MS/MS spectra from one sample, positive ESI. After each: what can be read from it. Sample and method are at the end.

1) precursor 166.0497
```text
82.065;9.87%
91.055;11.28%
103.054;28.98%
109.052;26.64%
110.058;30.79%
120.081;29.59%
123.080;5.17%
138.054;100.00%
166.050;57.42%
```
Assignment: Ion formula C8H8NO3+; adduct and structure open. RT = 0.5 min.
Possible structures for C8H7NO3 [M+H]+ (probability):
- 2-(1-methyl-6-oxo-3-pyridinyl)-2-oxoacetaldehyde, Cn1cc(C(=O)C=O)ccc1=O (0.21)
- 5-Pyridoxolactone, Cc1ncc2c(c1O)COC2=O (0.04)
- something else (0.75)
Assigned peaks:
- 166.050 precursor
- 138.054 C7H8NO2+
- 109.052 C6H7NO+•
- 91.055 C7H7+
- 82.065 C5H8N+

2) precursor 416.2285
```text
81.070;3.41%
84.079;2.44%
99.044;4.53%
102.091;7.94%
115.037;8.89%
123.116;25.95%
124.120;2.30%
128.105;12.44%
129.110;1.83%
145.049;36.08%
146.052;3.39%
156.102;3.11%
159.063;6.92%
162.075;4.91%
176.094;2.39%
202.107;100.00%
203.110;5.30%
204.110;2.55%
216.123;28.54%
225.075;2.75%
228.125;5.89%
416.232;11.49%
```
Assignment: Likely formula C20H33NO8 ([M+H]+, ion C20H34NO8+). RT = 2.7 min.
Assigned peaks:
- 416.232 precursor
- 216.123 C10H18NO4+
- 202.107 C9H16NO4+
- 162.075 C6H12NO4+
- 145.049 C6H9O4+
- 123.116 C9H15+
- 102.091 C5H12NO+
- 99.044 C5H7O2+

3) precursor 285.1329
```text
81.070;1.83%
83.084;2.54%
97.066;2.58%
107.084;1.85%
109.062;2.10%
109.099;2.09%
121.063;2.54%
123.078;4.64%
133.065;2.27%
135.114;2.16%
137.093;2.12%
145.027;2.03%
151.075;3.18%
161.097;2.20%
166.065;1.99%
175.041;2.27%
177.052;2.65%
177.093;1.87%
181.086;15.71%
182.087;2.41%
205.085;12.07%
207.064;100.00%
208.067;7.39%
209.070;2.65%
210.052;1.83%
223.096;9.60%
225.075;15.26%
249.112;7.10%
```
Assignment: Likely formula C14H20O6 ([M+H]+, ion C14H21O6+). RT = 3.4 min.
Possible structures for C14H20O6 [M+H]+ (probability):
- COc1cc(OC)c(C(=O)CC(C)O)c(O)c1CCO (in silico) (0.13)
- something else (0.87)
Assigned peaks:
- 249.112 C14H17O4+
- 225.075 C11H13O5+
- 223.096 C12H15O4+
- 207.064 C11H11O4+
- 205.085 C12H13O3+

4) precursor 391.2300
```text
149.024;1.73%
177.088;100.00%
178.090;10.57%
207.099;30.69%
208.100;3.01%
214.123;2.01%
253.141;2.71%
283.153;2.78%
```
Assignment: Hexa(methoxymethyl)melamine, COCN(COC)c1nc(N(COC)COC)nc(N(COC)COC)n1; C15H30N6O6, [M+H]+. No standard was run. Likely class: Organonitrogen compounds. RT = 3.7 min.
Possible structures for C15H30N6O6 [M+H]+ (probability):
- Hexa(methoxymethyl)melamine, COCN(COC)c1nc(N(COC)COC)nc(N(COC)COC)n1 (0.92)
- something else (0.08)
Assigned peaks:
- 207.099 C8H11N6O+

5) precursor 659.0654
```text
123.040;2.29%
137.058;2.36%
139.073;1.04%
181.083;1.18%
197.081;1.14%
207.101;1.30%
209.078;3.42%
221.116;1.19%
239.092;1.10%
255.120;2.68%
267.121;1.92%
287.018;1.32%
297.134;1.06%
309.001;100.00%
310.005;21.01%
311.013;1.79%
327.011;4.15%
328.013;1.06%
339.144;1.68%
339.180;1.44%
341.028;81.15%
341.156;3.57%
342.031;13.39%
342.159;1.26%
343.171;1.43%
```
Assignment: Ion formula C30H20NaO16+; adduct and structure open. RT = 3.8 min

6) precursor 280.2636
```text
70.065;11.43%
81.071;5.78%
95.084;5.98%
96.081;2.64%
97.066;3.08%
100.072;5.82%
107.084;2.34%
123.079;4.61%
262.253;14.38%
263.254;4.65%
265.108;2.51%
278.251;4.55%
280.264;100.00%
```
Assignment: Ion formula C18H34NO+; adduct and structure open. RT = 4.1 min.
Assigned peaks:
- 280.264 precursor
- 262.253 C18H32N+
- 96.081 C6H10N+
- 95.084 C7H11+
- 81.071 C6H9+
- 70.065 C4H8N+

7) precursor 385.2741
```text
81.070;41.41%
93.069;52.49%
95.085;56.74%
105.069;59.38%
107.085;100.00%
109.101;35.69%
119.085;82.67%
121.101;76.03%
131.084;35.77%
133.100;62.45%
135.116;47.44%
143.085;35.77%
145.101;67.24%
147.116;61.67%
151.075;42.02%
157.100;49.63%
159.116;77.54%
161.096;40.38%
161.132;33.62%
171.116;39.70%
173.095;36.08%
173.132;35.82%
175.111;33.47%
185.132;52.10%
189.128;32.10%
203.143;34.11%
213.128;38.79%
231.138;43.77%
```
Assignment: Ion formula C25H37O3+; adduct and structure open. RT = 4.4 min.
Assigned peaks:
- 231.138 C15H19O2+
- 213.128 C15H17O+
- 203.143 C14H19O+
- 189.128 C13H17O+
- 185.132 C14H17+
- 175.111 C12H15O+
- 173.132 C13H17+
- 173.095 C12H13O+
- 171.116 C13H15+
- 161.132 C12H17+
- 161.096 C11H13O+
- 159.116 C12H15+
- 157.100 C12H13+
- 151.075 C9H11O2+
- 147.116 C11H15+
- 145.101 C11H13+
- 143.085 C11H11+
- 135.116 C10H15+
- 133.100 C10H13+
- 131.084 C10H11+
- 121.101 C9H13+
- 119.085 C9H11+
- 109.101 C8H13+
- 107.085 C8H11+
- 105.069 C8H9+
- 95.085 C7H11+
- 93.069 C7H9+
- 81.070 C6H9+

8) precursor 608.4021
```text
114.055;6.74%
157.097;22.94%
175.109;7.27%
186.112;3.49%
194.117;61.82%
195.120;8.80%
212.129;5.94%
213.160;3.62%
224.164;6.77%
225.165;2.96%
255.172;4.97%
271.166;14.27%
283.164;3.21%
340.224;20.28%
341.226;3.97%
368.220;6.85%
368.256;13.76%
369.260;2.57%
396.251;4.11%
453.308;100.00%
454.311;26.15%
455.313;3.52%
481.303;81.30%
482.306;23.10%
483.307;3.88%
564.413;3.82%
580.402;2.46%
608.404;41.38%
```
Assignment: Likely formula C31H53N5O7 ([M+H]+, ion C31H54N5O7+). Likely class: Peptidomimetics. RT = 4.6 min.
Possible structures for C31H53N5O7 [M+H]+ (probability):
- CCC(C)C1NC(=O)C2CCCN2C(=O)C(C(C)CC)OC(=O)CCNC(=O)C(C)N(C)C(=O)C(C(C)CC)N(C)C1=O (0.07)
- CCC(C)C1N=C(O)C2CCCN2C(=O)C(CC(C)C)OC(=O)CCN=C(O)C(C)N(C)C(=O)C(C(C)CC)N(C)C1=O (0.06)
- something else (0.87)
Assigned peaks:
- 608.404 precursor
- 396.251 C20H34N3O5+
- 271.166 C13H23N2O4+
- 224.164 C13H22NO2+
- 212.129 C11H18NO3+
- 194.117 C11H16NO2+
- 175.109 C7H15N2O3+
- 157.097 C7H13N2O2+
- 114.055 C5H8NO2+

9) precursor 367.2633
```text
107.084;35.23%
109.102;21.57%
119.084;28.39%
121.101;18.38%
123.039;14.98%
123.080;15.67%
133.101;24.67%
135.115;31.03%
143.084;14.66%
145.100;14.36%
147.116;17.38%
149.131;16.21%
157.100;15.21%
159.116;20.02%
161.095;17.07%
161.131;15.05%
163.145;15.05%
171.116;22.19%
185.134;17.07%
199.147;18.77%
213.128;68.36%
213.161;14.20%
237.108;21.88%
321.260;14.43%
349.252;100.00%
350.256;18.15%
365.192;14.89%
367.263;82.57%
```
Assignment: Ion formula C25H35O2+; adduct and structure open. RT = 4.9 min.
Assigned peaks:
- 367.263 precursor
- 349.252 C25H33O+
- 213.128 C15H17O+
- 199.147 C15H19+
- 171.116 C13H15+
- 161.131 C12H17+
- 161.095 C11H13O+
- 159.116 C12H15+
- 157.100 C12H13+
- 147.116 C11H15+
- 145.100 C11H13+
- 143.084 C11H11+
- 135.115 C10H15+
- 133.101 C10H13+
- 121.101 C9H13+
- 107.084 C8H11+

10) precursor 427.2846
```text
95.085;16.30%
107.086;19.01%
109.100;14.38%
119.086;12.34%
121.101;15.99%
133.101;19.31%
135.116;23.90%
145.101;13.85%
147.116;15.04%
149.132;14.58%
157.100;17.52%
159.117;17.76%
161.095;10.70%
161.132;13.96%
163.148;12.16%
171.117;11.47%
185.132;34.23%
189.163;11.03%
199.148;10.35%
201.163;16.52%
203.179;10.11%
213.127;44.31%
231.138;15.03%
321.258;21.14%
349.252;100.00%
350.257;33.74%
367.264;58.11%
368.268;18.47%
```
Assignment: Ion formula C27H39O4+; adduct and structure open. RT = 4.9 min.
Assigned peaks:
- 367.264 C25H35O2+
- 349.252 C25H33O+
- 321.258 C24H33+
- 231.138 C15H19O2+
- 213.127 C15H17O+
- 203.179 C15H23+
- 201.163 C15H21+
- 199.148 C15H19+
- 189.163 C14H21+
- 185.132 C14H17+
- 171.117 C13H15+
- 163.148 C12H19+
- 161.132 C12H17+
- 161.095 C11H13O+
- 159.117 C12H15+
- 157.100 C12H13+
- 149.132 C11H17+
- 147.116 C11H15+
- 145.101 C11H13+
- 135.116 C10H15+
- 133.101 C10H13+
- 121.101 C9H13+
- 119.086 C9H11+
- 109.100 C8H13+
- 107.086 C8H11+
- 95.085 C7H11+

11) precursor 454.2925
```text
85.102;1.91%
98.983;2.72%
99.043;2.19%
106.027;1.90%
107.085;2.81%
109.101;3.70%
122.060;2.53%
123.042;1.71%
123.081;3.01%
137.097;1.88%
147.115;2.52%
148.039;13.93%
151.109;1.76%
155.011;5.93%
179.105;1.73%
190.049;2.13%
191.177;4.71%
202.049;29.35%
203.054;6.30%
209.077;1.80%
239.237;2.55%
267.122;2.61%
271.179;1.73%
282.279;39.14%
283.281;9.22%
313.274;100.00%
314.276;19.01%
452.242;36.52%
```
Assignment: lysophosphatidylethanolamine; LPE 16:0; C21H44NO7P; [M+H]+. RT = 5.0 min.
Assigned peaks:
- 313.274 C19H37O3+
- 282.279 C18H36NO+
- 148.039 C8H6NO2+

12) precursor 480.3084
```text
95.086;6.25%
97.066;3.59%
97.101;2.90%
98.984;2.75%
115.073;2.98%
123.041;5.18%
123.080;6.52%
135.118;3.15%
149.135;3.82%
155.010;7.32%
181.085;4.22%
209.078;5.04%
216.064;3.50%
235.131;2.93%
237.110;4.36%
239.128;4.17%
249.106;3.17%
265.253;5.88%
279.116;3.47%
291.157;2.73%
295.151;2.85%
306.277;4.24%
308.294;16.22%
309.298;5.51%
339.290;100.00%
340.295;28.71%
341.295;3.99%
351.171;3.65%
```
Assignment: Lipid: LPE 18:1 (C23H46NO7P, [M+H]+). RT = 5.1 min.
Assigned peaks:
- 339.290 C21H39O3+
- 308.294 C20H38NO+
- 306.277 C20H36NO+
- 265.253 C18H33O+
- 239.128 C13H19O4+
- 155.010 C3H8O5P+
- 95.086 C7H11+

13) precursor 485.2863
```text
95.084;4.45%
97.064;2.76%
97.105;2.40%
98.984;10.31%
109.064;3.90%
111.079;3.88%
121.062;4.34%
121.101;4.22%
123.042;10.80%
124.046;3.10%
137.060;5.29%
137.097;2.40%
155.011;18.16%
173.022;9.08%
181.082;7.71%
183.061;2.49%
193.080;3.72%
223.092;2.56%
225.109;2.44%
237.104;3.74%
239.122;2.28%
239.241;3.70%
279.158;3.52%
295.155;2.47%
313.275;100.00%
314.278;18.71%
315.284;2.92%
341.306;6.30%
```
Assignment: C22H45O9P, [M+H]+: LPG 16:0 or an isomer (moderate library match). (lysophosphatidylglycerol). RT = 5.4 min.
Assigned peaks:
- 313.275 C19H37O3+

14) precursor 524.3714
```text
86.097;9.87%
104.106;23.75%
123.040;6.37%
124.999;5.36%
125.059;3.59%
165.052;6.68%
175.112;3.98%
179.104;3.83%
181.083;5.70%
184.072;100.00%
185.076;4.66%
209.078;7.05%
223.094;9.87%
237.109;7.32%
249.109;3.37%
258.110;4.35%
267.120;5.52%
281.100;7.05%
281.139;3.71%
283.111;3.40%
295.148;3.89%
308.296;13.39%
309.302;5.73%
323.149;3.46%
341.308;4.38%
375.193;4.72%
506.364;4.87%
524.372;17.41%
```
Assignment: Fragments are those of a lysophosphatidylcholine. Mass fits LPC 18:0, C26H54NO7P, as [M+H]+. RT = 5.4 min.
Assigned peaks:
- 524.372 precursor
- 308.296 C20H38NO+
- 184.072 C5H15NO4P+
- 124.999 C2H6O4P+
- 104.106 C5H14NO+
- 86.097 C5H12N+

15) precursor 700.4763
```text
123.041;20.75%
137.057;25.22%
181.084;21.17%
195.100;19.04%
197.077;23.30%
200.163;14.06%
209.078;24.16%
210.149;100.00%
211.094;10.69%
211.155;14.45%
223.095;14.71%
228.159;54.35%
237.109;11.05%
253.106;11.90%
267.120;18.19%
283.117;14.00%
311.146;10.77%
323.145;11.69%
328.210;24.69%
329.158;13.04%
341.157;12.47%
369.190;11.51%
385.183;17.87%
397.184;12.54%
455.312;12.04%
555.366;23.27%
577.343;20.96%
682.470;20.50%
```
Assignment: Ion formula C36H66N3O10+; adduct and structure open. Likely class: Peptidomimetics. RT = 6.0 min.
Assigned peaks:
- 455.312 C24H43N2O6+
- 397.184 C20H29O8+
- 369.190 C19H29O7+
- 329.158 C16H25O7+
- 328.210 C17H30NO5+
- 323.145 C12H23N2O8+
- 283.117 C14H19O6+
- 253.106 C13H17O5+
- 228.159 C12H22NO3+
- 223.095 C12H15O4+
- 211.094 C9H13N3O3+•
- 210.149 C12H20NO2+
- 200.163 C11H22NO2+

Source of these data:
Organism or sample type: Alternaria sorghi
Instrument: impact HD
Preparation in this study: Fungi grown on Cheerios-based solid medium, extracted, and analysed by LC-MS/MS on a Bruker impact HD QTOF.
Medium: Cheerios-based medium
Material: fungal culture extract
Title: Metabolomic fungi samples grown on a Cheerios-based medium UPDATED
